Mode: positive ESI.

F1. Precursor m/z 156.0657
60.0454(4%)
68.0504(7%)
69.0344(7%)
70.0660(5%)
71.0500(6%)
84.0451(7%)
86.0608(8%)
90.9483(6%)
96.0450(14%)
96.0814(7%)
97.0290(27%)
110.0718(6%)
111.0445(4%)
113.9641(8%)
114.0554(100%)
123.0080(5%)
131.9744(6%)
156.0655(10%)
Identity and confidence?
Ion formula C7H10NO3+; adduct and structure open. Retention time: 112 s.
Peak assignments: 156.0655 C7H10NO3+ precursor | 114.0554 C5H8NO2+ loss of C2H2O | 111.0445 C6H7O2+ loss of CH3NO | 97.0290 C5H5O2+ loss of C2H5NO | 96.0450 C5H6NO+ loss of C2H4O2 | 86.0608 C4H8NO+ loss of C3H2O2 | 84.0451 C4H6NO+ loss of C3H4O2 | 71.0500 C4H7O+ loss of C3H3NO2 | 70.0660 C4H8N+ loss of C3H2O3 | 69.0344 C4H5O+ loss of C3H5NO2 | 68.0504 C4H6N+ loss of C3H4O3 | 60.0454 C2H6NO+ loss of C5H4O2

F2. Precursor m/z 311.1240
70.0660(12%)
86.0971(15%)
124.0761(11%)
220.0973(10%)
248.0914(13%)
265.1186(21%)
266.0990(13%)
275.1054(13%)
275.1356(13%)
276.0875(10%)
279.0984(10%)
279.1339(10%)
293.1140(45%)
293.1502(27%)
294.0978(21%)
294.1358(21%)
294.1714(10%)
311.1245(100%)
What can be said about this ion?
Ion formula C14H19N2O6+; adduct and structure open. Retention time: 177 s.
Ranked candidates for C14H18N2O6 [M+H]+: 3-formyl-tyrosinyl-threonine, CC(O)C(NC(=O)C(N)Cc1ccc(O)c(C=O)c1)C(=O)O, p=0.18 | not listed, p=0.82
Peak assignments: 311.1245 C14H19N2O6+ precursor | 294.0978 C14H16NO6+ loss of NH3 | 293.1140 C14H17N2O5+ loss of H2O | 279.0984 C13H15N2O5+ loss of CH4O | 276.0875 C14H14NO5+ loss of H2O + NH3 | 265.1186 C13H17N2O4+ loss of CH2O2 | 248.0914 C13H14NO4+ loss of CH5NO2 | 220.0973 C12H14NO3+ loss of C2H5NO3 | 124.0761 C7H10NO+ | 86.0971 C5H12N+ | 70.0660 C4H8N+

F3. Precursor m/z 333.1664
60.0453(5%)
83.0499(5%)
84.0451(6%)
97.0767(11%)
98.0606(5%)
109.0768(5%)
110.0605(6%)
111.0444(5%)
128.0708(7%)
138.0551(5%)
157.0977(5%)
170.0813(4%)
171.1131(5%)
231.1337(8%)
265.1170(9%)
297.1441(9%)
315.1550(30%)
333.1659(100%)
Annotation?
Ion C14H25N2O7+, likely [M+H]+ of C14H24N2O7; structure open. Retention time: 97 s.
Peak assignments: 333.1659 C14H25N2O7+ precursor | 315.1550 C14H23N2O6+ loss of H2O | 297.1441 C14H21N2O5+ loss of 2 H2O | 231.1337 C10H19N2O4+ | 171.1131 C8H15N2O2+ | 170.0813 C8H12NO3+ | 157.0977 C7H13N2O2+ | 138.0551 C7H8NO2+ | 128.0708 C6H10NO2+ | 111.0444 C6H7O2+ | 110.0605 C6H8NO+ | 109.0768 C6H9N2+ | 98.0606 C5H8NO+ | 97.0767 C5H9N2+ | 84.0451 C4H6NO+ | 83.0499 C5H7O+ | 60.0453 C2H6NO+

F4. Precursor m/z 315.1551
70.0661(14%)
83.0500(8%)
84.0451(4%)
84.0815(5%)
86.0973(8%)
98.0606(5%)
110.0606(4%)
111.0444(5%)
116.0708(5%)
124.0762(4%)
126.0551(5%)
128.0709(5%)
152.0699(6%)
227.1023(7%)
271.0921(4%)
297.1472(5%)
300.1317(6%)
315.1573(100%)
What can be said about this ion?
Ion C14H23N2O6+, likely [M+H]+ of C14H22N2O6; structure open. Retention time: 141 s.
Peak assignments: 315.1573 C14H23N2O6+ precursor | 300.1317 C13H20N2O6+• | 297.1472 C14H21N2O5+ loss of H2O | 271.0921 C11H15N2O6+ loss of C3H8 | 227.1023 C10H15N2O4+ loss of C4H8O2 | 128.0709 C6H10NO2+ | 126.0551 C6H8NO2+ | 124.0762 C7H10NO+ | 116.0708 C5H10NO2+ | 111.0444 C6H7O2+ | 110.0606 C6H8NO+ | 98.0606 C5H8NO+ | 86.0973 C5H12N+ | 84.0815 C5H10N+ | 84.0451 C4H6NO+ | 83.0500 C5H7O+ | 70.0661 C4H8N+

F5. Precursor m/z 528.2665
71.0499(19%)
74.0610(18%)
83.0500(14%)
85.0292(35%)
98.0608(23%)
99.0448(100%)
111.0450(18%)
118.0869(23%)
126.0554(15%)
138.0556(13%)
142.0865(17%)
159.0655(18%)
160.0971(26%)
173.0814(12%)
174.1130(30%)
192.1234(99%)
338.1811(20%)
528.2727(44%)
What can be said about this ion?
Ion C22H42NO13+, likely [M+H]+ of C22H41NO13; structure open. Class: Organooxygen compounds. Retention time: 94 s.
Peak assignments: 528.2727 C22H42NO13+ precursor | 338.1811 C14H28NO8+ | 192.1234 C8H18NO4+ | 174.1130 C8H16NO3+ | 173.0814 C8H13O4+ | 160.0971 C7H14NO3+ | 159.0655 C7H11O4+ | 142.0865 C7H12NO2+ | 138.0556 C7H8NO2+ | 126.0554 C6H8NO2+ | 118.0869 C5H12NO2+ | 111.0450 C6H7O2+ | 99.0448 C5H7O2+ | 98.0608 C5H8NO+ | 85.0292 C4H5O2+ | 83.0500 C5H7O+ | 74.0610 C3H8NO+ | 71.0499 C4H7O+

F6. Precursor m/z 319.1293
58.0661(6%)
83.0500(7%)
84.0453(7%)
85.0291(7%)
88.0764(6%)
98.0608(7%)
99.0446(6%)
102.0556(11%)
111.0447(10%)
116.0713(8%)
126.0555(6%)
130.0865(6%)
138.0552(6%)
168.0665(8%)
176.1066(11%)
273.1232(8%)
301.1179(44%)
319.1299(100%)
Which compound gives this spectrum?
Best ion formula, uncertain: C16H19N2O5+. Retention time: 147 s.
Peak assignments: 319.1299 C16H19N2O5+ precursor | 301.1179 C16H17N2O4+ loss of H2O | 273.1232 C15H17N2O3+ loss of CH2O2 | 168.0665 C8H10NO3+ | 138.0552 C7H8NO2+ | 130.0865 C6H12NO2+ | 126.0555 C6H8NO2+ | 116.0713 C5H10NO2+ | 111.0447 C6H7O2+ | 102.0556 C4H8NO2+ | 99.0446 C5H7O2+ | 98.0608 C5H8NO+ | 88.0764 C4H10NO+ | 85.0291 C4H5O2+ | 84.0453 C4H6NO+ | 83.0500 C5H7O+ | 58.0661 C3H8N+

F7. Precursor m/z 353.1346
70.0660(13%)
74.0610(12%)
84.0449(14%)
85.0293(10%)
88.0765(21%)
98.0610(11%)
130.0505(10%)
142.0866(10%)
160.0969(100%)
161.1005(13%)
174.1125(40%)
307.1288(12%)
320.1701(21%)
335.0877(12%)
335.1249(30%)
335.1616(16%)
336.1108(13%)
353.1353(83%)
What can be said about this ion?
Ion formula C16H21N2O7+; adduct and structure open. Retention time: 167 s.
Peak assignments: 353.1353 C16H21N2O7+ precursor | 336.1108 C16H18NO7+ loss of NH3 | 335.1249 C16H19N2O6+ loss of H2O | 307.1288 C15H19N2O5+ loss of CH2O2 | 174.1125 C8H16NO3+ | 160.0969 C7H14NO3+ | 142.0866 C7H12NO2+ | 130.0505 C5H8NO3+ | 98.0610 C5H8NO+ | 88.0765 C4H10NO+ | 85.0293 C4H5O2+ | 84.0449 C4H6NO+ | 74.0610 C3H8NO+ | 70.0660 C4H8N+

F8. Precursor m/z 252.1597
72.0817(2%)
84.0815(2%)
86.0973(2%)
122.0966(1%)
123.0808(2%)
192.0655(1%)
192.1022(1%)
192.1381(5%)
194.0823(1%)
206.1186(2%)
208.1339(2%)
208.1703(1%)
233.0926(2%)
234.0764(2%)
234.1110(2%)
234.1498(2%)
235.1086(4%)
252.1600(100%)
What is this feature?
Ion formula C14H22NO3+; adduct and structure open. Retention time: 130 s.
Peak assignments: 252.1600 C14H22NO3+ precursor | 234.1498 C14H20NO2+ loss of H2O | 208.1703 C13H22NO+ loss of CO2 | 208.1339 C12H18NO2+ loss of C2H4O | 206.1186 C12H16NO2+ loss of C2H6O | 194.0823 C10H12NO3+ loss of C4H10 | 192.1381 C12H18NO+ loss of C2H4O2 | 192.1022 C11H14NO2+ loss of C3H8O | 122.0966 C8H12N+ | 86.0973 C5H12N+ | 84.0815 C5H10N+ | 72.0817 C4H10N+

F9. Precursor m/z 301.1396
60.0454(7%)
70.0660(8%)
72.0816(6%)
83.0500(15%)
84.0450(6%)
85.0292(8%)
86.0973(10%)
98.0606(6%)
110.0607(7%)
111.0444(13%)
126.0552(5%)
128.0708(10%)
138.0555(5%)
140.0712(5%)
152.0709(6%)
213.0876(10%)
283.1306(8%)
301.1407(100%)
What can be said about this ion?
Ion formula C13H21N2O6+; adduct and structure open. Retention time: 105 s.
Peak assignments: 301.1407 C13H21N2O6+ precursor | 283.1306 C13H19N2O5+ loss of H2O | 213.0876 C9H13N2O4+ loss of C4H8O2 | 152.0709 C8H10NO2+ | 140.0712 C7H10NO2+ | 138.0555 C7H8NO2+ | 128.0708 C6H10NO2+ | 126.0552 C6H8NO2+ | 111.0444 C6H7O2+ | 110.0607 C6H8NO+ | 98.0606 C5H8NO+ | 86.0973 C5H12N+ | 85.0292 C4H5O2+ | 84.0450 C4H6NO+ | 83.0500 C5H7O+ | 72.0816 C4H10N+ | 70.0660 C4H8N+ | 60.0454 C2H6NO+

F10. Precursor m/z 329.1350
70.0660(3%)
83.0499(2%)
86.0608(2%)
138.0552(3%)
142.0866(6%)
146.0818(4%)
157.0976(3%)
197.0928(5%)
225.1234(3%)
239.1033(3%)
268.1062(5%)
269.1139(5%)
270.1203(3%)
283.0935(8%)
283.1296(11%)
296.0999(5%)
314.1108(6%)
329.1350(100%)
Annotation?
Ion C14H21N2O7+, likely [M+H]+ of C14H20N2O7; structure open. Retention time: 95 s.
Ranked candidates for C14H20N2O7 [M+H]+: CC=C(NC1=C(OC)C(=NCC(=O)O)CC(O)(CO)C1)C(=O)O, p=0.35 | COC1=C(NCC(=O)O)CC(=CO)C=C1NC(C(=O)O)C(C)O, p=0.07 | not listed, p=0.58
Peak assignments: 329.1350 C14H21N2O7+ precursor | 314.1108 C13H18N2O7+• | 296.0999 C13H16N2O6+• | 283.1296 C13H19N2O5+ loss of CH2O2 | 283.0935 C12H15N2O6+ loss of C2H6O | 269.1139 C12H17N2O5+ loss of C2H4O2 | 268.1062 C12H16N2O5+• | 239.1033 C11H15N2O4+ loss of C3H6O3 | 225.1234 C11H17N2O3+ | 197.0928 C9H13N2O3+ | 157.0976 C7H13N2O2+ | 146.0818 C6H12NO3+ | 142.0866 C7H12NO2+ | 138.0552 C7H8NO2+ | 86.0608 C4H8NO+ | 83.0499 C5H7O+ | 70.0660 C4H8N+

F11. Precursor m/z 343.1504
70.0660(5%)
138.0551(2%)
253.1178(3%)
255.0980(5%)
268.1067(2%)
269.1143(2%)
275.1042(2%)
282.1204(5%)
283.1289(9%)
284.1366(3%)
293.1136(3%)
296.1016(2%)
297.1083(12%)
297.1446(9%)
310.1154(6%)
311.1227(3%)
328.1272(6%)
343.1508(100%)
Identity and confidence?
Ion C15H23N2O7+, likely [M+H]+ of C15H22N2O7; structure open. Class: Carboxylic acids and derivatives. Retention time: 135 s.
Peak assignments: 343.1508 C15H23N2O7+ precursor | 328.1272 C14H20N2O7+• | 310.1154 C14H18N2O6+• | 297.1446 C14H21N2O5+ loss of CH2O2 | 297.1083 C13H17N2O6+ loss of C2H6O | 296.1016 C13H16N2O6+• | 293.1136 C14H17N2O5+ loss of CH6O2 | 284.1366 C13H20N2O5+• | 283.1289 C13H19N2O5+ loss of C2H4O2 | 275.1042 C14H15N2O4+ loss of CH8O3 | 269.1143 C12H17N2O5+ loss of C3H6O2 | 268.1067 C12H16N2O5+• | 255.0980 C11H15N2O5+ loss of C4H8O2 | 138.0551 C7H8NO2+ | 70.0660 C4H8N+

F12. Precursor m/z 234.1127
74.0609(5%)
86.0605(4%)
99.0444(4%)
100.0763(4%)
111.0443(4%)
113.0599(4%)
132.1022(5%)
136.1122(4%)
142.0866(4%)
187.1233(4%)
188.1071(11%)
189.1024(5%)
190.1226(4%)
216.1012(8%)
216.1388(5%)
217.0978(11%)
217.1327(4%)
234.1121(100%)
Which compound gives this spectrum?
Ion formula C13H16NO3+; adduct and structure open. Retention time: 169 s.
Peak assignments: 234.1121 C13H16NO3+ precursor | 190.1226 C12H16NO+ loss of CO2 | 188.1071 C12H14NO+ loss of CH2O2 | 142.0866 C7H12NO2+ loss of C6H4O | 136.1122 C9H14N+ loss of C4H2O3 | 113.0599 C6H9O2+ | 111.0443 C6H7O2+ | 100.0763 C5H10NO+ | 99.0444 C5H7O2+ | 86.0605 C4H8NO+ | 74.0609 C3H8NO+

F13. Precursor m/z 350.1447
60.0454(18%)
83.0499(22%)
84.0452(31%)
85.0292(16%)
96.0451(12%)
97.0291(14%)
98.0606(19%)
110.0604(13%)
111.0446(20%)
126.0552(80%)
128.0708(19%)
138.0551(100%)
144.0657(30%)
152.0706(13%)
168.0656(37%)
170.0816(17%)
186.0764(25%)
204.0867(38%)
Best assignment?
Ion formula C14H24NO9+; adduct and structure open. Retention time: 103 s.
Peak assignments: 204.0867 C8H14NO5+ | 186.0764 C8H12NO4+ | 170.0816 C8H12NO3+ | 168.0656 C8H10NO3+ | 152.0706 C8H10NO2+ | 144.0657 C6H10NO3+ | 138.0551 C7H8NO2+ | 128.0708 C6H10NO2+ | 126.0552 C6H8NO2+ | 111.0446 C6H7O2+ | 110.0604 C6H8NO+ | 98.0606 C5H8NO+ | 97.0291 C5H5O2+ | 96.0451 C5H6NO+ | 85.0292 C4H5O2+ | 84.0452 C4H6NO+ | 83.0499 C5H7O+ | 60.0454 C2H6NO+

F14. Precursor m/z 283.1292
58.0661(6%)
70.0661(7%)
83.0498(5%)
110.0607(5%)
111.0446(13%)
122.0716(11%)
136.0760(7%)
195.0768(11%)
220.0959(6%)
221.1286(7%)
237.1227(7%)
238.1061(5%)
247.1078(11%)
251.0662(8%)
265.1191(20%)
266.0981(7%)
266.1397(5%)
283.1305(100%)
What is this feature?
Ion formula C13H19N2O5+; adduct and structure open. Retention time: 146 s.
Peak assignments: 283.1305 C13H19N2O5+ precursor | 265.1191 C13H17N2O4+ loss of H2O | 247.1078 C13H15N2O3+ loss of 2 H2O | 221.1286 C12H17N2O2+ loss of CH2O3 | 195.0768 C9H11N2O3+ loss of C4H8O2 | 136.0760 C8H10NO+ | 111.0446 C6H7O2+ | 110.0607 C6H8NO+ | 83.0498 C5H7O+ | 70.0661 C4H8N+ | 58.0661 C3H8N+

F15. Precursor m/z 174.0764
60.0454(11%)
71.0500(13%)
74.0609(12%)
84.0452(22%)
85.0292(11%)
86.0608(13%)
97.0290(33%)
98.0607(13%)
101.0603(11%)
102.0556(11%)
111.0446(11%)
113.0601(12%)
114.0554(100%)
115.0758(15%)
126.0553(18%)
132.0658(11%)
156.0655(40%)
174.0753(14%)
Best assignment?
Ion formula C7H12NO4+; adduct and structure open. Retention time: 111 s.
Peak assignments: 174.0753 C7H12NO4+ precursor | 156.0655 C7H10NO3+ loss of H2O | 132.0658 C5H10NO3+ loss of C2H2O | 126.0553 C6H8NO2+ loss of CH4O2 | 115.0758 C6H11O2+ loss of CHNO2 | 114.0554 C5H8NO2+ loss of C2H4O2 | 113.0601 C6H9O2+ loss of CH3NO2 | 111.0446 C6H7O2+ loss of CH5NO2 | 102.0556 C4H8NO2+ loss of C3H4O2 | 101.0603 C5H9O2+ loss of C2H3NO2 | 98.0607 C5H8NO+ loss of C2H4O3 | 97.0290 C5H5O2+ loss of C2H7NO2 | 86.0608 C4H8NO+ loss of C3H4O3 | 85.0292 C4H5O2+ loss of C3H7NO2 | 84.0452 C4H6NO+ loss of C3H6O3 | 74.0609 C3H8NO+ | 71.0500 C4H7O+ | 60.0454 C2H6NO+

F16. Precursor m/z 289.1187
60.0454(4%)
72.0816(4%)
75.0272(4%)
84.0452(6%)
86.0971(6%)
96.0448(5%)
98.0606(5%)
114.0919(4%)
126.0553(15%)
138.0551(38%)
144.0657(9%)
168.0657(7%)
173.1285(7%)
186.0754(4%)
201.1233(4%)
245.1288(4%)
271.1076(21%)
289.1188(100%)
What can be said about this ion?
Best ion formula, uncertain: C15H17N2O4+. Retention time: 171 s.
Peak assignments: 289.1188 C15H17N2O4+ precursor | 271.1076 C15H15N2O3+ loss of H2O | 245.1288 C14H17N2O2+ loss of CO2 | 168.0657 C8H10NO3+ | 144.0657 C6H10NO3+ | 138.0551 C7H8NO2+ | 126.0553 C6H8NO2+ | 114.0919 C6H12NO+ | 98.0606 C5H8NO+ | 96.0448 C5H6NO+ | 86.0971 C5H12N+ | 84.0452 C4H6NO+ | 72.0816 C4H10N+ | 60.0454 C2H6NO+

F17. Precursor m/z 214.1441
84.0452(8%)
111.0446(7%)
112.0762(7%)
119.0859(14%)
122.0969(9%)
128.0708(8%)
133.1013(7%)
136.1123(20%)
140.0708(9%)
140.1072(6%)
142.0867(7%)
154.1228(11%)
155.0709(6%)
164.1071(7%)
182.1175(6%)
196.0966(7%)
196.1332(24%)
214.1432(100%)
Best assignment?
Ion formula C11H20NO3+; adduct and structure open. Retention time: 171 s.
Peak assignments: 214.1432 C11H20NO3+ precursor | 196.1332 C11H18NO2+ loss of H2O | 182.1175 C10H16NO2+ loss of CH4O | 164.1071 C10H14NO+ loss of CH6O2 | 155.0709 C8H11O3+ loss of C3H9N | 154.1228 C9H16NO+ loss of C2H4O2 | 142.0867 C7H12NO2+ loss of C4H8O | 140.1072 C8H14NO+ loss of C3H6O2 | 140.0708 C7H10NO2+ loss of C4H10O | 136.1123 C9H14N+ loss of C2H6O3 | 128.0708 C6H10NO2+ loss of C5H10O | 122.0969 C8H12N+ loss of C3H8O3 | 119.0859 C9H11+ loss of C2H9NO3 | 112.0762 C6H10NO+ | 111.0446 C6H7O2+ | 84.0452 C4H6NO+

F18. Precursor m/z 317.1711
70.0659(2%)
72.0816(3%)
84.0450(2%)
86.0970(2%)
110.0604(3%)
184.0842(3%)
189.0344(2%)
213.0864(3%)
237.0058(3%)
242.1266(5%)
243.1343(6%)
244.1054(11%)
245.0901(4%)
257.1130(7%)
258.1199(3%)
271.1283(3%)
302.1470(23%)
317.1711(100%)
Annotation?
Ion C14H25N2O6+, likely [M+H]+ of C14H24N2O6; structure open. Class: Carboxylic acids and derivatives. Retention time: 100 s.
Peak assignments: 317.1711 C14H25N2O6+ precursor | 302.1470 C13H22N2O6+• | 257.1130 C11H17N2O5+ loss of C3H8O | 245.0901 C10H15NO6+• | 244.1054 C10H16N2O5+• | 243.1343 C11H19N2O4+ loss of C3H6O2 | 242.1266 C11H18N2O4+• | 184.0842 C8H12N2O3+• | 110.0604 C6H8NO+ | 86.0970 C5H12N+ | 84.0450 C4H6NO+ | 72.0816 C4H10N+ | 70.0659 C4H8N+

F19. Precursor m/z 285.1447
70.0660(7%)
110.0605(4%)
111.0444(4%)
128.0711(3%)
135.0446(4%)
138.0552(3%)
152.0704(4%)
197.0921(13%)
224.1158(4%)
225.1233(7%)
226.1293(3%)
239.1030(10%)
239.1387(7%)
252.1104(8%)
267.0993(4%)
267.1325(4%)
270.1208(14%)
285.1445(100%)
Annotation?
Best ion formula, uncertain: C13H21N2O5+. Retention time: 104 s.
Peak assignments: 285.1445 C13H21N2O5+ precursor | 270.1208 C12H18N2O5+• | 252.1104 C12H16N2O4+• | 239.1387 C12H19N2O3+ loss of CH2O2 | 239.1030 C11H15N2O4+ loss of C2H6O | 225.1233 C11H17N2O3+ loss of C2H4O2 | 224.1158 C11H16N2O3+• | 197.0921 C9H13N2O3+ loss of C4H8O2 | 152.0704 C8H10NO2+ | 138.0552 C7H8NO2+ | 135.0446 C8H7O2+ | 128.0711 C6H10NO2+ | 111.0444 C6H7O2+ | 110.0605 C6H8NO+ | 70.0660 C4H8N+

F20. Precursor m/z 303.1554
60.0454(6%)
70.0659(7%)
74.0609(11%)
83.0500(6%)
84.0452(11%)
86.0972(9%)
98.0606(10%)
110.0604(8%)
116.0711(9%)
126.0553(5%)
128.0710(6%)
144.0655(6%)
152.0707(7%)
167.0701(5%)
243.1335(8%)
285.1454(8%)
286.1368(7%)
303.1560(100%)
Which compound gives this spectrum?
Ion formula C13H23N2O6+; adduct and structure open. Retention time: 116 s.
Peak assignments: 303.1560 C13H23N2O6+ precursor | 285.1454 C13H21N2O5+ loss of H2O | 243.1335 C11H19N2O4+ loss of C2H4O2 | 167.0701 C9H11O3+ | 152.0707 C8H10NO2+ | 144.0655 C6H10NO3+ | 128.0710 C6H10NO2+ | 126.0553 C6H8NO2+ | 116.0711 C5H10NO2+ | 110.0604 C6H8NO+ | 98.0606 C5H8NO+ | 86.0972 C5H12N+ | 84.0452 C4H6NO+ | 83.0500 C5H7O+ | 74.0609 C3H8NO+ | 70.0659 C4H8N+ | 60.0454 C2H6NO+

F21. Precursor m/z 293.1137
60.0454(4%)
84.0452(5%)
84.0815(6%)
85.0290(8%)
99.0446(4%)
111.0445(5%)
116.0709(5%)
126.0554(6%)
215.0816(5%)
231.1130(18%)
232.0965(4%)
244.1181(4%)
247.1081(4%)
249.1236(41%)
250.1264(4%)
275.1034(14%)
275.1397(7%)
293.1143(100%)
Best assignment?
Ion formula C14H17N2O5+; adduct and structure open. Retention time: 144 s.
Peak assignments: 293.1143 C14H17N2O5+ precursor | 275.1034 C14H15N2O4+ loss of H2O | 249.1236 C13H17N2O3+ loss of CO2 | 247.1081 C13H15N2O3+ loss of CH2O2 | 232.0965 C13H14NO3+ loss of CH3NO2 | 231.1130 C13H15N2O2+ loss of CH2O3 | 215.0816 C12H11N2O2+ loss of C2H6O3 | 126.0554 C6H8NO2+ | 116.0709 C5H10NO2+ | 111.0445 C6H7O2+ | 99.0446 C5H7O2+ | 85.0290 C4H5O2+ | 84.0815 C5H10N+ | 84.0452 C4H6NO+ | 60.0454 C2H6NO+

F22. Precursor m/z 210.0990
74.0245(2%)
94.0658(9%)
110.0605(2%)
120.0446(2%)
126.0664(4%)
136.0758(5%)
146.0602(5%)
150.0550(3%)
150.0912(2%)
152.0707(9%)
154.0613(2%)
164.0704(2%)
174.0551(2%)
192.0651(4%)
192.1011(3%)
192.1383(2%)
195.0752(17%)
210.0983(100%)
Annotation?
Ion C8H12N5O2+, likely [M+H]+ of C8H11N5O2; structure open. Retention time: 156 s.
Peak assignments: 210.0983 C8H12N5O2+ precursor | 195.0752 C7H9N5O2+• | 192.0651 C8H8N4O2+• | 174.0551 C8H6N4O+• | 164.0704 C7H8N4O+• | 154.0613 C6H8N3O2+ loss of C2H4N2 | 150.0912 C7H10N4+• | 146.0602 C7H6N4+• | 126.0664 C5H8N3O+ loss of C3H4N2O | 110.0605 C6H8NO+ | 94.0658 C6H8N+ | 74.0245 C2H4NO2+

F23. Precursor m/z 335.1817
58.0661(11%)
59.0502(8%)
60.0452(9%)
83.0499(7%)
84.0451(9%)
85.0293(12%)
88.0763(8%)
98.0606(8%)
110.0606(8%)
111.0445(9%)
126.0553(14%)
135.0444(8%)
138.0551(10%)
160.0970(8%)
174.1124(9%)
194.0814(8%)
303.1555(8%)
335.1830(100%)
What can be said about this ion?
Ion formula C14H27N2O7+; adduct and structure open. Another ion of the same compound would help confirm this. Retention time: 108 s.
Peak assignments: 335.1830 C14H27N2O7+ precursor | 303.1555 C13H23N2O6+ loss of CH4O | 174.1124 C8H16NO3+ | 160.0970 C7H14NO3+ | 138.0551 C7H8NO2+ | 135.0444 C8H7O2+ | 126.0553 C6H8NO2+ | 111.0445 C6H7O2+ | 110.0606 C6H8NO+ | 98.0606 C5H8NO+ | 88.0763 C4H10NO+ | 85.0293 C4H5O2+ | 84.0451 C4H6NO+ | 83.0499 C5H7O+ | 60.0452 C2H6NO+ | 59.0502 C3H7O+ | 58.0661 C3H8N+

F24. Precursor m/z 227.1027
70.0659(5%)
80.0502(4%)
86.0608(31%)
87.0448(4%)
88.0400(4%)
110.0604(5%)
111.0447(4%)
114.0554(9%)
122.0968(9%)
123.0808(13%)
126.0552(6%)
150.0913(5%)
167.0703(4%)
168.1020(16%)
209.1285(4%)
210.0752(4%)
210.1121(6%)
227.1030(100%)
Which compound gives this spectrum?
Ion C10H15N2O4+, likely [M+H]+ of C10H14N2O4; structure open. Retention time: 102 s.
Peak assignments: 227.1030 C10H15N2O4+ precursor | 168.1020 C9H14NO2+ loss of CHNO2 | 167.0703 C9H11O3+ loss of CH4N2O | 150.0913 C9H12NO+ loss of CH3NO3 | 126.0552 C6H8NO2+ | 122.0968 C8H12N+ | 114.0554 C5H8NO2+ | 111.0447 C6H7O2+ | 110.0604 C6H8NO+ | 88.0400 C3H6NO2+ | 87.0448 C4H7O2+ | 86.0608 C4H8NO+ | 80.0502 C5H6N+ | 70.0659 C4H8N+

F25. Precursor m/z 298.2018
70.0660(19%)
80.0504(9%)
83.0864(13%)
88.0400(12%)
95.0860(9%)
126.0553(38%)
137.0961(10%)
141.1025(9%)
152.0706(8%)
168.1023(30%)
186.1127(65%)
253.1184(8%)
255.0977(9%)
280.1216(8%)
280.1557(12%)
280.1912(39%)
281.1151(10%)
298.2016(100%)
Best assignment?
Ion C16H28NO4+, likely [M+H]+ of C16H27NO4; structure open. Retention time: 164 s.
Peak assignments: 298.2016 C16H28NO4+ precursor | 280.1912 C16H26NO3+ loss of H2O | 186.1127 C9H16NO3+ | 168.1023 C9H14NO2+ | 152.0706 C8H10NO2+ | 137.0961 C9H13O+ | 126.0553 C6H8NO2+ | 95.0860 C7H11+ | 88.0400 C3H6NO2+ | 83.0864 C6H11+ | 80.0504 C5H6N+ | 70.0660 C4H8N+

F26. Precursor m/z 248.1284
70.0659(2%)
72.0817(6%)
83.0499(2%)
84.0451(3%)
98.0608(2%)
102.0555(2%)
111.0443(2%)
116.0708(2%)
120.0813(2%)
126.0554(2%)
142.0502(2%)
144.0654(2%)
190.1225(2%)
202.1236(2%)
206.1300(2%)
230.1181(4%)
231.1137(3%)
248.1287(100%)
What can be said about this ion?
Ion formula C14H18NO3+; adduct and structure open. Retention time: 142 s.
Peak assignments: 248.1287 C14H18NO3+ precursor | 230.1181 C14H16NO2+ loss of H2O | 206.1300 C13H18O2+• | 202.1236 C13H16NO+ loss of CH2O2 | 190.1225 C12H16NO+ loss of C2H2O2 | 144.0654 C6H10NO3+ | 142.0502 C6H8NO3+ | 126.0554 C6H8NO2+ | 120.0813 C8H10N+ | 116.0708 C5H10NO2+ | 111.0443 C6H7O2+ | 102.0555 C4H8NO2+ | 98.0608 C5H8NO+ | 84.0451 C4H6NO+ | 83.0499 C5H7O+ | 72.0817 C4H10N+ | 70.0659 C4H8N+

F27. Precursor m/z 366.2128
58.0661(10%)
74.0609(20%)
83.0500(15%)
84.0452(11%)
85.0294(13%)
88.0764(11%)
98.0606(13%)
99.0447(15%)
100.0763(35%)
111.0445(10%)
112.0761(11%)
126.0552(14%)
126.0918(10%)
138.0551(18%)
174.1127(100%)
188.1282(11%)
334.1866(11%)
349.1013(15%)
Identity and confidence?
Ion C16H32NO8+, likely [M+H]+ of C16H31NO8; structure open. Class: Organooxygen compounds. Retention time: 152 s.
Peak assignments: 334.1866 C15H28NO7+ loss of CH4O | 188.1282 C9H18NO3+ | 174.1127 C8H16NO3+ | 138.0551 C7H8NO2+ | 126.0918 C7H12NO+ | 126.0552 C6H8NO2+ | 112.0761 C6H10NO+ | 111.0445 C6H7O2+ | 100.0763 C5H10NO+ | 99.0447 C5H7O2+ | 98.0606 C5H8NO+ | 88.0764 C4H10NO+ | 85.0294 C4H5O2+ | 84.0452 C4H6NO+ | 83.0500 C5H7O+ | 74.0609 C3H8NO+ | 58.0661 C3H8N+

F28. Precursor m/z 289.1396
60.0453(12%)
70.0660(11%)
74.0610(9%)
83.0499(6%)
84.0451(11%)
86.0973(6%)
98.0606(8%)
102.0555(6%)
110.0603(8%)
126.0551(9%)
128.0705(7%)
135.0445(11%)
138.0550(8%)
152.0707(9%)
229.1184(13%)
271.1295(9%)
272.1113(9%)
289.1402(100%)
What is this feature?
Best ion formula, uncertain: C12H21N2O6+. Retention time: 101 s.
Peak assignments: 289.1402 C12H21N2O6+ precursor | 271.1295 C12H19N2O5+ loss of H2O | 229.1184 C10H17N2O4+ loss of C2H4O2 | 152.0707 C8H10NO2+ | 138.0550 C7H8NO2+ | 135.0445 C8H7O2+ | 128.0705 C6H10NO2+ | 126.0551 C6H8NO2+ | 110.0603 C6H8NO+ | 102.0555 C4H8NO2+ | 98.0606 C5H8NO+ | 86.0973 C5H12N+ | 84.0451 C4H6NO+ | 83.0499 C5H7O+ | 74.0610 C3H8NO+ | 70.0660 C4H8N+ | 60.0453 C2H6NO+

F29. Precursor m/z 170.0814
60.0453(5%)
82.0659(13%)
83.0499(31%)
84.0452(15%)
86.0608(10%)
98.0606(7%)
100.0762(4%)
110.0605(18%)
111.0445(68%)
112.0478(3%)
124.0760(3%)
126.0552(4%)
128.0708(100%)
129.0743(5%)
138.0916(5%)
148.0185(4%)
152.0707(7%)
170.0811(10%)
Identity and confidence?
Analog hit: 2-Acetamidophenol | CC(=O)Nc1ccccc1O | [M+H]+ | delta +18.0106 | +H2O. That gives C8H12NO3+. Treat the relationship as a lead only. Retention time: 144 s.
Peak assignments: 170.0811 C8H12NO3+ precursor | 152.0707 C8H10NO2+ loss of H2O | 128.0708 C6H10NO2+ loss of C2H2O | 111.0445 C6H7O2+ loss of C2H5NO | 110.0605 C6H8NO+ loss of C2H4O2 | 100.0762 C5H10NO+ loss of C3H2O2 | 98.0606 C5H8NO+ loss of C3H4O2 | 83.0499 C5H7O+ loss of C3H5NO2 | 82.0659 C5H8N+ loss of C3H4O3

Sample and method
Source given for the study: environmental samples
Method: laboratory 12
Extract: PPL solid-phase extraction
Material: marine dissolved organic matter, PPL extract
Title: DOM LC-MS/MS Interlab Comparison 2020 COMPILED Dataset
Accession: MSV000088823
